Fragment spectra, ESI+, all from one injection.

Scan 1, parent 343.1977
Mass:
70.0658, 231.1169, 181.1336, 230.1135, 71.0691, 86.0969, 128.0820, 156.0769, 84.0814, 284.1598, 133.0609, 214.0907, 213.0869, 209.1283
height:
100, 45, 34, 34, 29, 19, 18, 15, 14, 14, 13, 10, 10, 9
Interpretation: C15H27N4O5+; most likely C15H26N4O5 as [M+H]+. No structure assigned. It comes off at 4.7 min.

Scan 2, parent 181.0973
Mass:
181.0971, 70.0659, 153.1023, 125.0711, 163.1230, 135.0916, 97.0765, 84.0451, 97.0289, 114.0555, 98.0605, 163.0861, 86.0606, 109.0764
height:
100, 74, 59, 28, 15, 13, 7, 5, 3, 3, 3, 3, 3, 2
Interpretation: Composition C9H13N2O2+; not identified further. It comes off at 3.8 min.
Structure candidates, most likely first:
  13% O=C1NC(CCO)C(=O)N2CCCC12 as [M+H-H2O]+
  10% CC=C1NC(=O)C2CCCN2C1=O as [M+H]+
  77% something else

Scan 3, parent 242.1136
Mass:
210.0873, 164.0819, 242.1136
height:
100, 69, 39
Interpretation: C10H16N3O4+; most likely C10H15N3O4 as [M+H]+. No structure assigned. It comes off at 3.6 min.

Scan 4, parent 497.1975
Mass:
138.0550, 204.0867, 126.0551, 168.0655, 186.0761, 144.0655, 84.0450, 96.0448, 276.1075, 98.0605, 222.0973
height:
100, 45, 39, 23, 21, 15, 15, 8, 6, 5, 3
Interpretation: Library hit: (NAG)(NAM)-None; C19H32N2O13; [M+H]+; CC(=O)NC1C(OC2C(CO)OC(O)C(NC(C)=O)C2OC(C)C(=O)O)OC(CO)C(O)C1O. No standard was run, so an isomer is possible. Class: Organic oxygen compounds / Organooxygen compounds. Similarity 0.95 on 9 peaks. It comes off at 3.7 min.

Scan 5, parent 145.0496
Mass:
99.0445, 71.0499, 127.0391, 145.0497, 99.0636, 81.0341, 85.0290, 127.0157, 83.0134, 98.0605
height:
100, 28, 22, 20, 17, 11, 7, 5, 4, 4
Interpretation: Composition C6H9O4+; not identified further. It comes off at 4.4 min.

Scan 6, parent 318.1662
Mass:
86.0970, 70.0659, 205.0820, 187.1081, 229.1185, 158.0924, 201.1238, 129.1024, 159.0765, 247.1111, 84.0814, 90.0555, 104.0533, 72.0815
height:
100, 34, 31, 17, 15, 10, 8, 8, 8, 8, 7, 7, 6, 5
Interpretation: C13H24N3O6+; most likely C13H23N3O6 as [M+H]+. No structure assigned. It comes off at 4.2 min.

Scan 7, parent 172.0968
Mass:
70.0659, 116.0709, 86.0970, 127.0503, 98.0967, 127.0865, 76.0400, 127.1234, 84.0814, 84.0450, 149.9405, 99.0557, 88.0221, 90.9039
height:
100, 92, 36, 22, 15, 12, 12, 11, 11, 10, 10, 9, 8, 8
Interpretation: C8H14NO3+; most likely C8H13NO3 as [M+H]+. No structure assigned. Likely class: Carboxylic acids and derivatives. It comes off at 4.6 min.

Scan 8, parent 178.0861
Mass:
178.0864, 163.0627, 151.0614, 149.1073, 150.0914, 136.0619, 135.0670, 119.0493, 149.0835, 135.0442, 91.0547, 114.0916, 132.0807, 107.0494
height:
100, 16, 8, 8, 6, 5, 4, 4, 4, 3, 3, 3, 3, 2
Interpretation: Composition C10H12NO2+; not identified further. It comes off at 4.5 min.

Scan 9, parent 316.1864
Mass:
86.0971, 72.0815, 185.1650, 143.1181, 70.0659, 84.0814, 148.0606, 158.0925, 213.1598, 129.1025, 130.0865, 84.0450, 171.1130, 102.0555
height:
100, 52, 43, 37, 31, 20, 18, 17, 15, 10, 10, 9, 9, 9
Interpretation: C14H26N3O5+; most likely C14H25N3O5 as [M+H]+. No structure assigned. It comes off at 3.8 min.

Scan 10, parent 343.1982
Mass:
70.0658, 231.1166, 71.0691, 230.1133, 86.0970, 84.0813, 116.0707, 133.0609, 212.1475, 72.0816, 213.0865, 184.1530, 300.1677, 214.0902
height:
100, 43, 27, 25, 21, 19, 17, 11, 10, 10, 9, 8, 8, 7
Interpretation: C15H27N4O5+; most likely C15H26N4O5 as [M+H]+. No structure assigned. It comes off at 4.5 min.

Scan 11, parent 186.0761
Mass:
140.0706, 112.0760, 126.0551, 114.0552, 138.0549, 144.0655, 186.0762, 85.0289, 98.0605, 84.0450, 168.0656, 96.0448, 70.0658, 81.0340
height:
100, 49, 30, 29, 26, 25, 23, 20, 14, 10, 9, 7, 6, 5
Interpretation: Composition C8H12NO4+; not identified further. It comes off at 4.7 min.

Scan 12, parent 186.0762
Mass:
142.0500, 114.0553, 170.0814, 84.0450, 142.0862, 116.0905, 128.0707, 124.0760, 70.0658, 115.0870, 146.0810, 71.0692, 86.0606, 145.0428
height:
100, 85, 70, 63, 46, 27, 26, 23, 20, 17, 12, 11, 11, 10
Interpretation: Composition C8H12NO4+; not identified further. It comes off at 3.7 min.

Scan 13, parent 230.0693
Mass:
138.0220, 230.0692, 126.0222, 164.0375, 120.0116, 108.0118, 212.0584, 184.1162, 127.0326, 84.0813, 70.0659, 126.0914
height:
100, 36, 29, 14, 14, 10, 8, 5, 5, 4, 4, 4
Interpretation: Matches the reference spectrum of TES. Formula C6H15NO6S, ion [M+H]+, structure O=S(=O)(O)CCNC(CO)(CO)CO. Regioisomers cannot be ruled out by MS2. Compound class: Organic acids and derivatives / Organic sulfonic acids and derivatives. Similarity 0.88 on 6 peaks. It comes off at 4.1 min.

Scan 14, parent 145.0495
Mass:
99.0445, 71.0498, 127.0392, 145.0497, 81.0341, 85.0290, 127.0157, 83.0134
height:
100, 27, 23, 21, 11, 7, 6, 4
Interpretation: Composition C6H9O4+; not identified further. It comes off at 4.0 min.

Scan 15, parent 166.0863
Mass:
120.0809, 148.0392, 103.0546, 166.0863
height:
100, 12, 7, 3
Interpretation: Level 2: Phenylalanine | C9H11NO2 | [M+H]+ | NC(Cc1ccccc1)C(=O)O. Belongs to Carboxylic acids and derivatives. It comes off at 4.0 min.

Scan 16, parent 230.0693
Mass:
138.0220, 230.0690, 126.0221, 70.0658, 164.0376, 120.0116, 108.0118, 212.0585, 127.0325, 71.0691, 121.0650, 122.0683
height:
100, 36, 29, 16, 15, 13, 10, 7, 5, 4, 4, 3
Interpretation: [M+H]+ of TES (C6H15NO6S); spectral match. O=S(=O)(O)CCNC(CO)(CO)CO. Compound class: Organic sulfonic acids and derivatives. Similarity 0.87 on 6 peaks. It comes off at 4.7 min.

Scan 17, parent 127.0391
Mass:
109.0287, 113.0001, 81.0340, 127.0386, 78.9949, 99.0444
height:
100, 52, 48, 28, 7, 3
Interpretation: Composition C6H7O3+; not identified further. It comes off at 3.7 min.

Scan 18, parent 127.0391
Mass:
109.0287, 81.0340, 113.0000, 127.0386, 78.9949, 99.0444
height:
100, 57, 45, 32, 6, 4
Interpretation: Composition C6H7O3+; not identified further. It comes off at 4.5 min.

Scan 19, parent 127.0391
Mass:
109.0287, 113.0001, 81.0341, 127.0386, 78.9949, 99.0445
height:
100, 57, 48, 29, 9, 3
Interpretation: Composition C6H7O3+; not identified further. It comes off at 4.1 min.

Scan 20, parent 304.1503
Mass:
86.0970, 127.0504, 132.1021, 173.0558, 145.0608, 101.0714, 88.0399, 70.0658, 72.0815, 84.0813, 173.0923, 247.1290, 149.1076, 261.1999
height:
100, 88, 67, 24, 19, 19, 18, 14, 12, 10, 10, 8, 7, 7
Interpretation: C12H22N3O6+; most likely C12H21N3O6 as [M+H]+. No structure assigned. It comes off at 4.2 min.
Structure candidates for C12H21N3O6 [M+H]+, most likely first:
  11% Gly-Asp-Leu, CC(C)CC(NC(=O)C(CC(=O)O)NC(=O)CN)C(=O)O
  11% Gly-Asp-Ile, CCC(C)C(NC(=O)C(CC(=O)O)NC(=O)CN)C(=O)O
  78% something else

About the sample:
Species: Streptomyces cattleya
Instrument: Q Exactive
Sample metadata: medium: R5A; extract: methanol; genotype: wild type
Study: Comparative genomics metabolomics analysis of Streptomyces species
